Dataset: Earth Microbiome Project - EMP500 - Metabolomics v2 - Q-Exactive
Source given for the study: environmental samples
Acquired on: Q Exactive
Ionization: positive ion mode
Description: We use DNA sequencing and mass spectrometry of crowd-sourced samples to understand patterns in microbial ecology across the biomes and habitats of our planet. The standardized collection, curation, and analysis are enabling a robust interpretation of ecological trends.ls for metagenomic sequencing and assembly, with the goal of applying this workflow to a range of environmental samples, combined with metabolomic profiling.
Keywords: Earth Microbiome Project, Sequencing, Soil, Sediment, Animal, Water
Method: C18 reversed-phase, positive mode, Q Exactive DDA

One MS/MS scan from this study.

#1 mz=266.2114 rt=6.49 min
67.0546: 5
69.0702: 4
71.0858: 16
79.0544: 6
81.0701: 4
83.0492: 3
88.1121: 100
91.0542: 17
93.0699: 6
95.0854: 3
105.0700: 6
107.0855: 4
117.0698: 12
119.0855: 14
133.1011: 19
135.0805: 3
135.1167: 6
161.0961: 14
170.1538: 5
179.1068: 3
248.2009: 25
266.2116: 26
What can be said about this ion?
Composition C16H28NO2+; not identified further. (p = 0.98).
Peak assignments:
- 266.2116: C16H28NO2+ (precursor)
- 248.2009: C16H26NO+ (loss of H2O)
- 170.1538: C10H20NO+ (loss of C6H8O)
- 135.1167: C10H15+
- 119.0855: C9H11+
- 117.0698: C9H9+
- 105.0700: C8H9+
- 93.0699: C7H9+
- 91.0542: C7H7+
- 88.1121: C5H14N+
- 79.0544: C6H7+
- 71.0858: C5H11+
- 69.0702: C5H9+
- 67.0546: C5H7+
